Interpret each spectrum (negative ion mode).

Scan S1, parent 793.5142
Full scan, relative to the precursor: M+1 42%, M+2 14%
122.980 1
125.030 1
127.036 1
152.987 1 C3H5O5S-
164.984 3
167.005 1
225.008 12 C6H9O7S-
225.998 1
227.006 3 C5H7O10-
255.225 3
255.256 1
256.240 2
279.227 2
279.248 1
362.214 1
411.306 1
537.258 1
537.295 4 C25H45O12-
537.371 1
538.281 2
539.279 1
793.509 100 C41H77O12S- precursor
Assignment: [M-H]- of SQDG 32:0, C41H78O12S (rule-based lipid annotation). RT = 230 s CE 20.

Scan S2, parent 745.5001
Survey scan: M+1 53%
152.989 5
153.001 8
255.207 5
255.234 61 C16H31O2-
256.238 16
279.232 100 C18H31O2-
280.240 20
465.275 4
483.270 5 C22H44O9P-
745.504 65 C40H74O10P- precursor
Assignment: C40H74O10P-; most likely C40H75O10P as [M-H]-. No structure assigned. Class: Glycerophospholipids. RT = 230 s CE 20.

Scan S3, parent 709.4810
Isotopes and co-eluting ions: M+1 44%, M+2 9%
279.233 100 C18H31O2-
280.235 18
709.481 12 C40H70O8P- precursor
Assignment: C40H70O8P-; most likely C40H71O8P as [M-H]-. No structure assigned. Class: Glycerophospholipids. RT = 230 s CE 20.
Possible structures for C40H71O8P [M-H]- (probability): CCC=CCC=CCC=CCCCCCCCC(=O)OC(COC(=O)CCCCCCCC=CCCCCCCCC)COP(=O)(O)OC 0.25; CCC=CCC=CCC=CCCCCCCCCCC(=O)OC(COC(=O)CCCCCCCC=CCCCCCC)COP(=O)(O)OC 0.07; CCCCC=CCC=CCCCCCCCC(=O)OCC(COP(=O)(O)OCC)OC(=O)CCCCCCCC=CCC=CCCCCC 0.06; CCCC=CCC=CCCCCCCCC(=O)OCC(COP(=O)(O)OCCC)OC(=O)CCCCCCCC=CCC=CCCCCC 0.04; none of these 0.58

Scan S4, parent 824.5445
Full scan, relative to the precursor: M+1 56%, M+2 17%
168.044 10
255.230 7 C16H31O2-
277.216 100 C18H29O2-
278.227 35
279.232 66 C18H31O2-
279.246 27
280.241 51
413.206 3
486.306 10
487.313 4
503.275 6 C25H44O8P-
764.528 100
765.517 71
766.539 16
Assignment: Lipid: PC 18:2_18:3 (C44H78NO8P, [M+HCOO]-). Double-bond positions are not determined. RT = 230 s CE 20.

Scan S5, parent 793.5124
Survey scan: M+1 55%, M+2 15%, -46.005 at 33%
113.946 1
125.023 2 C6H5O3-
148.992 1 C4H5O4S-
164.977 9
207.004 4
225.006 7
225.022 1
225.128 2 C16H17O-
227.007 1
255.229 1
279.229 15
279.303 1 C20H39-
280.238 5
281.229 2
366.231 1
486.255 2
513.317 1
537.273 9 C25H45O10S-
539.278 1
777.710 1
791.532 3
793.516 100 C41H77O12S- precursor
Assignment: [M-H]- of SQDG 32:0, C41H78O12S (rule-based lipid annotation). RT = 231 s CE 20.

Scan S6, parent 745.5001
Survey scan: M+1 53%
152.989 4
209.016 4
255.233 31 C16H31O2-
256.239 7
279.235 100 C18H31O2-
280.234 21
483.261 5
745.500 48 C40H74O10P- precursor
Assignment: C40H74O10P-; most likely C40H75O10P as [M-H]-. No structure assigned. Class: Glycerophospholipids. RT = 231 s CE 20.

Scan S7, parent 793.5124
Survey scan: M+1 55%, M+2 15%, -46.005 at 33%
106.982 2 C2H3O3S-
113.031 3
164.988 2 C4H5O5S-
206.078 1
218.023 1
225.008 4 C6H9O7S-
255.232 8 C16H31O2-
279.213 4
279.230 7 C18H31O2-
280.237 18
421.905 6
468.007 1
530.322 1
531.305 2 C27H47O8S-
537.270 3 C25H45O10S-
538.254 2
540.251 2
614.419 3
778.754 1
791.312 2
791.534 2
793.516 100 C41H77O12S- precursor
Assignment: Lipid: SQDG 32:0 (C41H78O12S, [M-H]-). RT = 232 s CE 20.

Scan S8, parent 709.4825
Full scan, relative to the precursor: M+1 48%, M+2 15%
279.234 100 C18H31O2-
280.239 26
709.487 11 C40H70O8P- precursor
Assignment: C40H70O8P-; most likely C40H71O8P as [M-H]-. No structure assigned. Class: Glycerophospholipids. RT = 232 s CE 20.
Possible structures for C40H71O8P [M-H]- (probability): CCC=CCC=CCC=CCCCCCCCC(=O)OC(COC(=O)CCCCCCCC=CCCCCCCCC)COP(=O)(O)OC 0.25; CCC=CCC=CCC=CCCCCCCCCCC(=O)OC(COC(=O)CCCCCCCC=CCCCCCC)COP(=O)(O)OC 0.07; CCCCC=CCC=CCCCCCCCC(=O)OCC(COP(=O)(O)OCC)OC(=O)CCCCCCCC=CCC=CCCCCC 0.06; CCCC=CCC=CCCCCCCCC(=O)OCC(COP(=O)(O)OCCC)OC(=O)CCCCCCCC=CCC=CCCCCC 0.04; none of these 0.58

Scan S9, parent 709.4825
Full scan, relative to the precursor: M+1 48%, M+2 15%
279.235 100 C18H31O2-
280.238 16
709.477 11 C40H70O8P- precursor
Assignment: C40H70O8P-; most likely C40H71O8P as [M-H]-. No structure assigned. Class: Glycerophospholipids. RT = 233 s CE 20.
Possible structures for C40H71O8P [M-H]- (probability): CCC=CCC=CCC=CCCCCCCCC(=O)OC(COC(=O)CCCCCCCC=CCCCCCCCC)COP(=O)(O)OC 0.25; CCC=CCC=CCC=CCCCCCCCCCC(=O)OC(COC(=O)CCCCCCCC=CCCCCCC)COP(=O)(O)OC 0.07; CCCCC=CCC=CCCCCCCCC(=O)OCC(COP(=O)(O)OCC)OC(=O)CCCCCCCC=CCC=CCCCCC 0.06; CCCC=CCC=CCCCCCCCC(=O)OCC(COP(=O)(O)OCCC)OC(=O)CCCCCCCC=CCC=CCCCCC 0.04; none of these 0.58

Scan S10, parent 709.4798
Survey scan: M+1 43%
279.234 100 C18H31O2-
280.234 24
447.252 4 C22H40O7P-
709.482 22 C40H70O8P- precursor
Assignment: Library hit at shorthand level: *OCC(COP(=O)(O)OC)O* with * = 2 chains, 36:4 in total | C40H71O8P | [M-H]-. RT = 233 s CE 20.

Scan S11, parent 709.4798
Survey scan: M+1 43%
279.234 100 C18H31O2-
280.235 25
709.480 11 C40H70O8P- precursor
Assignment: C40H70O8P-; most likely C40H71O8P as [M-H]-. No structure assigned. Class: Glycerophospholipids. RT = 234 s CE 20.
Possible structures for C40H71O8P [M-H]- (probability): CCC=CCC=CCC=CCCCCCCCC(=O)OC(COC(=O)CCCCCCCC=CCCCCCCCC)COP(=O)(O)OC 0.25; CCC=CCC=CCC=CCCCCCCCCCC(=O)OC(COC(=O)CCCCCCCC=CCCCCCC)COP(=O)(O)OC 0.07; CCCCC=CCC=CCCCCCCCC(=O)OCC(COP(=O)(O)OCC)OC(=O)CCCCCCCC=CCC=CCCCCC 0.06; CCCC=CCC=CCCCCCCCC(=O)OCC(COP(=O)(O)OCCC)OC(=O)CCCCCCCC=CCC=CCCCCC 0.04; none of these 0.58

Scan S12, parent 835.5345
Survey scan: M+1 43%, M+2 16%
152.999 4
222.996 6
241.014 16
241.078 1
241.204 1
242.012 1
255.232 25 C16H31O2-
256.235 5
257.246 1 C16H33O2-
259.023 2
281.248 24 C18H33O2-
282.251 5
283.257 1
297.035 3
315.047 2
391.226 8
392.229 3
417.239 1
553.285 13
554.276 4
581.311 1
835.532 100 C43H80O13P- precursor
Assignment: Head-group and chain ions give phosphatidylinositol: PI 16:0_18:1, C43H81O13P, [M-H]-. RT = 234 s CE 20.

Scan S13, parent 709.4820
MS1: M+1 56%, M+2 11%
279.233 100 C18H31O2-
280.237 26
281.243 5
Assignment: C40H70O8P-; most likely C40H71O8P as [M-H]-. No structure assigned. Class: Glycerophospholipids. RT = 234 s CE 20.
Possible structures for C40H71O8P [M-H]- (probability): CCC=CCC=CCC=CCCCCCCCC(=O)OC(COC(=O)CCCCCCCC=CCCCCCCCC)COP(=O)(O)OC 0.25; CCC=CCC=CCC=CCCCCCCCCCC(=O)OC(COC(=O)CCCCCCCC=CCCCCCC)COP(=O)(O)OC 0.07; CCCCC=CCC=CCCCCCCCC(=O)OCC(COP(=O)(O)OCC)OC(=O)CCCCCCCC=CCC=CCCCCC 0.06; CCCC=CCC=CCCCCCCCC(=O)OCC(COP(=O)(O)OCCC)OC(=O)CCCCCCCC=CCC=CCCCCC 0.04; none of these 0.58

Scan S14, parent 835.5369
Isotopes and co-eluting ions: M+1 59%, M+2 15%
152.996 4 C3H6O5P-
223.002 9
241.009 21 C6H10O8P-
255.230 32 C16H31O2-
256.236 3
259.024 2
281.247 39 C18H33O2-
282.253 3
297.034 2
391.229 9
391.340 2
392.223 3
417.238 1
553.283 9
554.278 2
571.290 3 C25H48O12P-
835.542 100 C43H80O13P- precursor
Assignment: PI 16:0_18:1, C43H81O13P, [M-H]-; phosphatidylinositol by its class-specific fragments. RT = 236 s CE 20.

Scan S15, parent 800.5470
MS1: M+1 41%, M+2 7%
224.068 5 C7H15NO5P-
255.232 33 C16H31O2-
256.236 4
277.214 100 C18H29O2-
278.220 12
279.230 6 C18H31O2-
740.537 37
740.969 8
741.521 22
742.498 5 C40H73NO9P- (loss of C3H6O)
Assignment: C43H79NO10P-; most likely C42H78NO8P as [M+HCOO]-. No structure assigned. Class: Glycerophospholipids. RT = 236 s CE 20.

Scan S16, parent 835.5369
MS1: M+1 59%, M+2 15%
152.995 4 C3H6O5P-
223.003 4
241.010 13 C6H10O8P-
241.114 1
255.232 21 C16H31O2-
255.848 1
256.225 2
256.238 2
281.248 20 C18H33O2-
282.251 4
297.049 4
391.224 6
392.238 2
409.218 2
417.238 2
553.243 2 C24H42O12P-
553.273 6 C25H46O11P-
554.268 3
554.303 2
571.284 1 C25H48O12P-
579.303 3
835.539 100 C43H80O13P- precursor
Assignment: phosphatidylinositol; PI 16:0_18:1; C43H81O13P; [M-H]-. Double-bond positions are not determined. RT = 236 s CE 20.

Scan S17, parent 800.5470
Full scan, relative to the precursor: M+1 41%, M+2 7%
255.231 45 C16H31O2-
256.221 4
277.216 100 C18H29O2-
278.217 17
462.293 7
481.301 3
740.525 57 C41H75NO8P- (loss of C2H4O2)
741.522 27
742.531 9
800.535 5 C43H79NO10P- precursor
Assignment: PC 16:0_18:3, C42H78NO8P, [M+HCOO]-; phosphatidylcholine by its class-specific fragments. Chain lengths come from the fragments; sn-positions and double-bond positions are open. RT = 237 s CE 20.

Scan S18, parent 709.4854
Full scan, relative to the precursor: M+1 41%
110.980 4
261.220 11
279.234 100 C18H31O2-
280.227 7
Assignment: [M-H]- of *OCC(COP(=O)(O)OC)O* with * = 2 chains, 36:4 in total, C40H71O8P; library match, given at the level the spectrum supports. RT = 237 s CE 20.

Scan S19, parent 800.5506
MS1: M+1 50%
255.229 32
255.280 6
256.222 3
256.237 6
277.216 100 C18H29O2-
278.216 29
279.226 5
480.309 8 C23H47NO7P-
740.523 73 C41H75NO8P- (loss of C2H4O2)
741.527 23
742.528 6
800.559 4
Assignment: C43H79NO10P-; most likely C42H78NO8P as [M+HCOO]-. No structure assigned. Class: Glycerophospholipids. RT = 237 s CE 20.

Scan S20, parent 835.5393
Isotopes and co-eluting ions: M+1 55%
152.990 4
152.998 7
241.009 27
242.011 3
255.226 17
255.254 1
256.234 2
256.248 2
259.025 2 C13H7O6-
281.248 26 C18H33O2-
282.256 2
297.037 2
337.922 1
391.225 11
417.246 4
421.969 1
436.933 7
553.281 7
554.284 4
579.289 3 C27H48O11P-
775.539 4
835.532 100 C43H80O13P- precursor
Assignment: The ion is C43H80O13P-. Class: Glycerophospholipids. RT = 238 s CE 20.

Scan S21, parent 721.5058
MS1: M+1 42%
152.995 5 C3H6O5P-
227.036 3
255.230 100
256.238 13
721.507 35 C38H74O10P- precursor
Assignment: PG 16:0_16:0, C38H75O10P, [M-H]-; phosphatidylglycerol (or its isomer BMP) by its class-specific fragments. The spectrum gives chain length, not branching or attachment site. RT = 238 s CE 20.

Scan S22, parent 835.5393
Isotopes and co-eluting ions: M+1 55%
152.997 7 C3H6O5P-
170.997 3
222.974 3 C5H3O10-
223.001 5
241.011 32
242.009 5
255.231 35 C16H31O2-
255.305 12 C18H39-
256.238 6
259.005 2
281.240 19
281.257 12
282.258 5
284.330 2
317.385 2
391.224 2
410.247 2
553.264 8
571.317 2
578.297 1
580.302 3
835.540 100 C43H80O13P- precursor
Assignment: C43H80O13P-; most likely C43H81O13P as [M-H]-. No structure assigned. Class: Glycerophospholipids. RT = 238 s CE 20.

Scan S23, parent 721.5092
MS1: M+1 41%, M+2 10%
152.992 7
255.232 100 C16H31O2-
255.306 8
256.233 18
483.272 3 C22H44O9P-
721.506 42 C38H74O10P- precursor
Assignment: [M-H]- of PG 16:0_16:0, C38H75O10P; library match, given at the level the spectrum supports. The spectrum gives chain length, not branching or attachment site. RT = 239 s CE 20.

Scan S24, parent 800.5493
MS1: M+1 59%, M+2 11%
255.229 34
255.277 6
256.220 3
256.240 4
256.322 9
277.215 100 C18H29O2-
277.254 10 C19H33O-
278.215 20 C17H28NO2-
278.233 11 C14H32NO4-
279.229 4
480.323 5
740.529 83
741.528 27
742.548 7
743.521 3
Assignment: C43H79NO10P-; most likely C42H78NO8P as [M+HCOO]-. No structure assigned. Class: Glycerophospholipids. RT = 239 s CE 20.

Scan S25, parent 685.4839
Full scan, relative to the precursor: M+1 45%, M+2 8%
255.232 37 C16H31O2-
256.228 5
279.231 100 C18H31O2-
280.239 23
280.257 7
281.235 4
Assignment: C38H70O8P-; most likely C38H71O8P as [M-H]-. No structure assigned. Class: Glycerophospholipids. RT = 239 s CE 20.

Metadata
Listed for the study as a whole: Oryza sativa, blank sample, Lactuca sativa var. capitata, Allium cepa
MS platform: Waters Xevo G2 Q-Tof
Run details: organism: Zingiber officinale; tissue: rhizome
Data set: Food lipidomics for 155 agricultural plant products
